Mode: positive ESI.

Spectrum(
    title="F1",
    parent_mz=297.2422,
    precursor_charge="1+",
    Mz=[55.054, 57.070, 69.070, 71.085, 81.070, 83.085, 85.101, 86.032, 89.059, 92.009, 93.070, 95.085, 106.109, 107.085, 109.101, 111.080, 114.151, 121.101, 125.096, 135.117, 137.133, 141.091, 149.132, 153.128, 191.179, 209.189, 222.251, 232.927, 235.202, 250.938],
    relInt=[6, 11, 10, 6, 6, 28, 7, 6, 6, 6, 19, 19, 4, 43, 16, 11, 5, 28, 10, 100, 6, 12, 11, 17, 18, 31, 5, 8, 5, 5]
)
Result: Composition C18H33O3+; not identified further. tR 200 s. Energy setting: 30.
Peak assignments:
  m/z 55.054 C4H7+
  m/z 57.070 C4H9+
  m/z 69.070 C5H9+
  m/z 71.085 C5H11+
  m/z 81.070 C6H9+
  m/z 83.085 C6H11+
  m/z 85.101 C6H13+
  m/z 93.070 C7H9+
  m/z 95.085 C7H11+
  m/z 107.085 C8H11+
  m/z 109.101 C8H13+
  m/z 111.080 C7H11O+
  m/z 121.101 C9H13+
  m/z 125.096 C8H13O+
  m/z 135.117 C10H15+
  m/z 137.133 C10H17+
  m/z 141.091 C8H13O2+
  m/z 149.132 C11H17+
  m/z 153.128 C10H17O+
  m/z 191.179 C14H23+
  m/z 209.189 C14H25O+

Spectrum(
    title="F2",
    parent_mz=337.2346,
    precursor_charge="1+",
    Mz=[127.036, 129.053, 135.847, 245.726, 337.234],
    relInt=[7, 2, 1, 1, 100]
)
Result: Composition C18H34NaO4+; not identified further. tR 203 s. Energy setting: 30.
Peak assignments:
  m/z 127.036 C4H8NaO3+
  m/z 129.053 C4H10NaO3+
  m/z 337.234 C18H34NaO4+ (precursor)
Chance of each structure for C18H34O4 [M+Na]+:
  Dibutyl sebacate, CCCCOC(=O)CCCCCCCCC(=O)OCCCC: 0.27
  other: 0.73

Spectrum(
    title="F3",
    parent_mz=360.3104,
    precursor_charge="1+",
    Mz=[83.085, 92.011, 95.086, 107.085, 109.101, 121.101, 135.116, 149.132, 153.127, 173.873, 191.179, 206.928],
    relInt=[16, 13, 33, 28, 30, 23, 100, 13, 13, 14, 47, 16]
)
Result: Best ion formula, uncertain: C20H42NO4+. tR 208 s. Energy setting: 30.
Peak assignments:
  m/z 83.085 C6H11+
  m/z 95.086 C7H11+
  m/z 107.085 C8H11+
  m/z 109.101 C8H13+
  m/z 121.101 C9H13+
  m/z 135.116 C10H15+
  m/z 149.132 C11H17+
  m/z 153.127 C10H17O+
  m/z 191.179 C14H23+

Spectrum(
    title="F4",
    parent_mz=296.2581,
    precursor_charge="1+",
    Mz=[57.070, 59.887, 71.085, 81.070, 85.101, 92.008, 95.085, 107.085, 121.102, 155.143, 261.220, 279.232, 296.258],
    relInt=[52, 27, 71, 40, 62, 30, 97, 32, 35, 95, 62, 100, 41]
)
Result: Composition C18H34NO2+; not identified further. tR 206 s. Energy setting: 30.
Peak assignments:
  m/z 57.070 C4H9+
  m/z 71.085 C5H11+
  m/z 81.070 C6H9+
  m/z 85.101 C6H13+
  m/z 95.085 C7H11+
  m/z 107.085 C8H11+
  m/z 121.102 C9H13+
  m/z 155.143 C10H19O+
  m/z 261.220 C18H29O+
  m/z 279.232 C18H31O2+
  m/z 296.258 C18H34NO2+ (precursor)

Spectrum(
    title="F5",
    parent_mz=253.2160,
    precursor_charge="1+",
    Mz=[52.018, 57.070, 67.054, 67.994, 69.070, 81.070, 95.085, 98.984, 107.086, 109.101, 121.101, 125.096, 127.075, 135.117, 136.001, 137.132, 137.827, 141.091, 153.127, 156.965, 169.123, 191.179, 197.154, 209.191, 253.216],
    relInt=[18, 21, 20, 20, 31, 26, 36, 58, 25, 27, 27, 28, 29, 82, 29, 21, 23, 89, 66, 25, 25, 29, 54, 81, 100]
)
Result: Composition C16H29O2+; not identified further. tR 211 s. Energy setting: 30.
Peak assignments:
  m/z 57.070 C4H9+
  m/z 67.054 C5H7+
  m/z 69.070 C5H9+
  m/z 81.070 C6H9+
  m/z 95.085 C7H11+
  m/z 107.086 C8H11+
  m/z 109.101 C8H13+
  m/z 121.101 C9H13+
  m/z 125.096 C8H13O+
  m/z 127.075 C7H11O2+
  m/z 135.117 C10H15+
  m/z 137.132 C10H17+
  m/z 141.091 C8H13O2+
  m/z 153.127 C10H17O+
  m/z 191.179 C14H23+
  m/z 197.154 C12H21O2+
  m/z 253.216 C16H29O2+ (precursor)

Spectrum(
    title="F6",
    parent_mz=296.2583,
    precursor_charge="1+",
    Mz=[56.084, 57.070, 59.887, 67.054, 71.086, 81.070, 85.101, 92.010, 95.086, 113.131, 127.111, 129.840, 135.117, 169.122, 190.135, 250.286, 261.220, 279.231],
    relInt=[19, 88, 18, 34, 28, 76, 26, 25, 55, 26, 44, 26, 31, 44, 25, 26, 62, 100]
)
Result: Composition C18H34NO2+; not identified further. tR 218 s. Energy setting: 30.
Peak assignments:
  m/z 57.070 C4H9+
  m/z 67.054 C5H7+
  m/z 71.086 C5H11+
  m/z 81.070 C6H9+
  m/z 85.101 C6H13+
  m/z 95.086 C7H11+
  m/z 127.111 C8H15O+
  m/z 135.117 C10H15+
  m/z 169.122 C10H17O2+
  m/z 261.220 C18H29O+
  m/z 279.231 C18H31O2+

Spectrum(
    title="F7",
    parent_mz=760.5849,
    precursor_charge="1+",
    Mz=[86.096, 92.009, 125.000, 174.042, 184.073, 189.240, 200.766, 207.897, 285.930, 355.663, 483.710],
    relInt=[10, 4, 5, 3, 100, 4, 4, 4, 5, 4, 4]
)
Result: Lipid: PC 34:1 (C42H82NO8P, [M+H]+). Only the total of carbons and double bonds is known. tR 193 s. Energy setting: 30.
Peak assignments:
  m/z 86.096 C5H12N+
  m/z 125.000 C2H6O4P+
  m/z 184.073 C5H15NO4P+

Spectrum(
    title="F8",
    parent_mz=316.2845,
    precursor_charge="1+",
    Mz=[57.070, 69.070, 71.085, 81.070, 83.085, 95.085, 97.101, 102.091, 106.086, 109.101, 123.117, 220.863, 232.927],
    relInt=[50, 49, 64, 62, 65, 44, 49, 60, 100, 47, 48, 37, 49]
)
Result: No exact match. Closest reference: Gly-C14:0, CCCCCCCCCCCCCC(=O)NCC(=O)O ([M+H]+ 286.2377), shifted by +30.0470 (+C2H6). Likely C18H37NO3, observed as [M+H]+. The link is tentative. tR 200 s. Energy setting: 30.
Peak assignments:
  m/z 57.070 C4H9+
  m/z 69.070 C5H9+
  m/z 71.085 C5H11+
  m/z 81.070 C6H9+
  m/z 83.085 C6H11+
  m/z 95.085 C7H11+
  m/z 97.101 C7H13+
  m/z 106.086 C4H12NO2+
  m/z 109.101 C8H13+
  m/z 123.117 C9H15+

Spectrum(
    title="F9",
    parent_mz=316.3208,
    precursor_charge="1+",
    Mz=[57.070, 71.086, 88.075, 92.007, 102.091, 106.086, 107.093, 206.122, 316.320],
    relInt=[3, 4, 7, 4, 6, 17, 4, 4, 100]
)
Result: Composition C19H42NO2+; not identified further. tR 218 s. Energy setting: 30.
Peak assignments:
  m/z 57.070 C4H9+
  m/z 71.086 C5H11+
  m/z 88.075 C4H10NO+
  m/z 102.091 C5H12NO+
  m/z 106.086 C4H12NO2+
  m/z 316.320 C19H42NO2+ (precursor)

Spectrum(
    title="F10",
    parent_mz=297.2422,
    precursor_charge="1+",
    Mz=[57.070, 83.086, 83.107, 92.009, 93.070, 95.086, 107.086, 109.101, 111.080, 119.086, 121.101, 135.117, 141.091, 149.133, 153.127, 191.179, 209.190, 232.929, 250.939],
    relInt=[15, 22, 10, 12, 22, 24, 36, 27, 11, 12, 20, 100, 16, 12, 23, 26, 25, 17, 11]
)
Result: Composition C18H33O3+; not identified further. tR 206 s. Energy setting: 30.
Peak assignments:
  m/z 57.070 C4H9+
  m/z 83.086 C6H11+
  m/z 93.070 C7H9+
  m/z 95.086 C7H11+
  m/z 107.086 C8H11+
  m/z 109.101 C8H13+
  m/z 111.080 C7H11O+
  m/z 119.086 C9H11+
  m/z 121.101 C9H13+
  m/z 135.117 C10H15+
  m/z 141.091 C8H13O2+
  m/z 149.133 C11H17+
  m/z 153.127 C10H17O+
  m/z 191.179 C14H23+
  m/z 209.190 C14H25O+

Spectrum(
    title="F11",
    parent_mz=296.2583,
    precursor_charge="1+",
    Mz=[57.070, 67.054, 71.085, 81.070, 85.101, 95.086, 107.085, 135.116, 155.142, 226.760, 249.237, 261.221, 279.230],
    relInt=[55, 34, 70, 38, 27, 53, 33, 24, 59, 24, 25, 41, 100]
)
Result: Composition C18H34NO2+; not identified further. tR 212 s. Energy setting: 30.
Peak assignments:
  m/z 57.070 C4H9+
  m/z 67.054 C5H7+
  m/z 71.085 C5H11+
  m/z 81.070 C6H9+
  m/z 85.101 C6H13+
  m/z 95.086 C7H11+
  m/z 107.085 C8H11+
  m/z 135.116 C10H15+
  m/z 155.142 C10H19O+
  m/z 261.221 C18H29O+
  m/z 279.230 C18H31O2+

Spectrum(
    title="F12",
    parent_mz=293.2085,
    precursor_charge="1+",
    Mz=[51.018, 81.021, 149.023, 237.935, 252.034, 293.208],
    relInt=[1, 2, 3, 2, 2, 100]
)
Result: No confident match or formula. tR 196 s. Energy setting: 30.

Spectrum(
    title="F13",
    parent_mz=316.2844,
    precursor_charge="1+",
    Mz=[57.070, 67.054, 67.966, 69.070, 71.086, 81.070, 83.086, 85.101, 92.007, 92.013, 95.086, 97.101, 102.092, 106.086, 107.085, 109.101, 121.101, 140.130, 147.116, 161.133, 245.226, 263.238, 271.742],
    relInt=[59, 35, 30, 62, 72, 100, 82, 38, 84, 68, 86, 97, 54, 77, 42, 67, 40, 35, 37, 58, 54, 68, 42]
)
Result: Composition C18H38NO3+; not identified further. tR 193 s. Energy setting: 30.
Peak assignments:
  m/z 57.070 C4H9+
  m/z 67.054 C5H7+
  m/z 69.070 C5H9+
  m/z 71.086 C5H11+
  m/z 81.070 C6H9+
  m/z 83.086 C6H11+
  m/z 85.101 C6H13+
  m/z 95.086 C7H11+
  m/z 97.101 C7H13+
  m/z 107.085 C8H11+
  m/z 109.101 C8H13+
  m/z 121.101 C9H13+
  m/z 147.116 C11H15+
  m/z 161.133 C12H17+
  m/z 245.226 C18H29+

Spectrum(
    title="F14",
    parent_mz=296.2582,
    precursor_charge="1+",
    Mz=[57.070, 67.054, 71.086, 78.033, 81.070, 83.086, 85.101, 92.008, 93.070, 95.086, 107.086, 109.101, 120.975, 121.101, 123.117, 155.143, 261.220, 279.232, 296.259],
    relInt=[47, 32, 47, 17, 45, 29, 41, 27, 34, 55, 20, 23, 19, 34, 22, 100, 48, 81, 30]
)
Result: Composition C18H34NO2+; not identified further. tR 198 s. Energy setting: 30.
Peak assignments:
  m/z 57.070 C4H9+
  m/z 67.054 C5H7+
  m/z 71.086 C5H11+
  m/z 81.070 C6H9+
  m/z 83.086 C6H11+
  m/z 85.101 C6H13+
  m/z 93.070 C7H9+
  m/z 95.086 C7H11+
  m/z 107.086 C8H11+
  m/z 109.101 C8H13+
  m/z 121.101 C9H13+
  m/z 123.117 C9H15+
  m/z 155.143 C10H19O+
  m/z 261.220 C18H29O+
  m/z 296.259 C18H34NO2+ (precursor)

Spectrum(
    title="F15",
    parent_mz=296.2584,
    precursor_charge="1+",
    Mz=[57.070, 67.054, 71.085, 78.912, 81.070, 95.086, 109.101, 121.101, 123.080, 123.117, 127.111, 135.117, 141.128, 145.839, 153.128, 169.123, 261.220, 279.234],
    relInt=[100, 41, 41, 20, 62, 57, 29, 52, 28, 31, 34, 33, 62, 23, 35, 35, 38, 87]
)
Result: Composition C18H34NO2+; not identified further. tR 231 s. Energy setting: 30.
Peak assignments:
  m/z 57.070 C4H9+
  m/z 67.054 C5H7+
  m/z 71.085 C5H11+
  m/z 81.070 C6H9+
  m/z 95.086 C7H11+
  m/z 109.101 C8H13+
  m/z 121.101 C9H13+
  m/z 123.080 C8H11O+
  m/z 123.117 C9H15+
  m/z 127.111 C8H15O+
  m/z 135.117 C10H15+
  m/z 141.128 C9H17O+
  m/z 153.128 C10H17O+
  m/z 169.123 C10H17O2+
  m/z 261.220 C18H29O+

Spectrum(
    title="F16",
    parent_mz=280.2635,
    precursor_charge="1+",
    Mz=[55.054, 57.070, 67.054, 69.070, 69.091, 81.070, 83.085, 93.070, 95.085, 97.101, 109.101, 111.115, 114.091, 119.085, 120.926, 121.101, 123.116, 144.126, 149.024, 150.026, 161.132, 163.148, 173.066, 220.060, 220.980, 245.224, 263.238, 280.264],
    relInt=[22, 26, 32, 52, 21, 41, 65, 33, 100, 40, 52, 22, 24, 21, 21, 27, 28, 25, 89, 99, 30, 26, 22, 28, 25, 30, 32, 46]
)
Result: Composition C18H34NO+; not identified further. tR 220 s. Energy setting: 30.
Peak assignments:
  m/z 55.054 C4H7+
  m/z 57.070 C4H9+
  m/z 67.054 C5H7+
  m/z 69.070 C5H9+
  m/z 81.070 C6H9+
  m/z 83.085 C6H11+
  m/z 93.070 C7H9+
  m/z 95.085 C7H11+
  m/z 97.101 C7H13+
  m/z 109.101 C8H13+
  m/z 114.091 C6H12NO+
  m/z 119.085 C9H11+
  m/z 121.101 C9H13+
  m/z 123.116 C9H15+
  m/z 163.148 C12H19+
  m/z 280.264 C18H34NO+ (precursor)

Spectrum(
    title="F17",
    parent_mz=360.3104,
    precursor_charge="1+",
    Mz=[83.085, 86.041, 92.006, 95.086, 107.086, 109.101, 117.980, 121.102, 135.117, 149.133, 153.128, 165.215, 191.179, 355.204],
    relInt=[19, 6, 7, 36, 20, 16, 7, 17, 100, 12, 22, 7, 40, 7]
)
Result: Best ion formula, uncertain: C20H42NO4+. tR 201 s. Energy setting: 30.
Peak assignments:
  m/z 83.085 C6H11+
  m/z 95.086 C7H11+
  m/z 107.086 C8H11+
  m/z 109.101 C8H13+
  m/z 121.102 C9H13+
  m/z 135.117 C10H15+
  m/z 153.128 C10H17O+
  m/z 191.179 C14H23+

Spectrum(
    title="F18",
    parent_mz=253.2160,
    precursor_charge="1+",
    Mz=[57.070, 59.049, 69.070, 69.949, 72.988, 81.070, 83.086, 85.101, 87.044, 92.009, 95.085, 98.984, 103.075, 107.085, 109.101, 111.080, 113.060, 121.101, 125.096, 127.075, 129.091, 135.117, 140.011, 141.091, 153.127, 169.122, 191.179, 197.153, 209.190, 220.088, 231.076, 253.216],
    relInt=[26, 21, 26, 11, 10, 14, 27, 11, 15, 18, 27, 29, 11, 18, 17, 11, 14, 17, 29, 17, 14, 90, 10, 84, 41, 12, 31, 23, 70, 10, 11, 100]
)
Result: Composition C16H29O2+; not identified further. tR 204 s. Energy setting: 30.
Peak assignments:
  m/z 57.070 C4H9+
  m/z 59.049 C3H7O+
  m/z 69.070 C5H9+
  m/z 81.070 C6H9+
  m/z 83.086 C6H11+
  m/z 85.101 C6H13+
  m/z 87.044 C4H7O2+
  m/z 95.085 C7H11+
  m/z 103.075 C5H11O2+
  m/z 107.085 C8H11+
  m/z 109.101 C8H13+
  m/z 111.080 C7H11O+
  m/z 113.060 C6H9O2+
  m/z 121.101 C9H13+
  m/z 125.096 C8H13O+
  m/z 127.075 C7H11O2+
  m/z 129.091 C7H13O2+
  m/z 135.117 C10H15+
  m/z 141.091 C8H13O2+
  m/z 153.127 C10H17O+
  m/z 169.122 C10H17O2+
  m/z 191.179 C14H23+
  m/z 197.153 C12H21O2+
  m/z 209.190 C14H25O+
  m/z 253.216 C16H29O2+ (precursor)

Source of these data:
Species: Mus musculus
Instrument: Thermo Q Exactive Orbitrap
Preparation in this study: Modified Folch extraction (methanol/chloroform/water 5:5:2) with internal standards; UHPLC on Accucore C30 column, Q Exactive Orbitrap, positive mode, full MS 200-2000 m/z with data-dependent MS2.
Treatment: iso-FA 16:0[D7] tracer
Dose: 100 uM
Genotype: Bckdha knockout
Cobalamin: 500 nM
Material: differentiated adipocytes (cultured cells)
Time: 96 h
Strain: 3T3-L1
Project: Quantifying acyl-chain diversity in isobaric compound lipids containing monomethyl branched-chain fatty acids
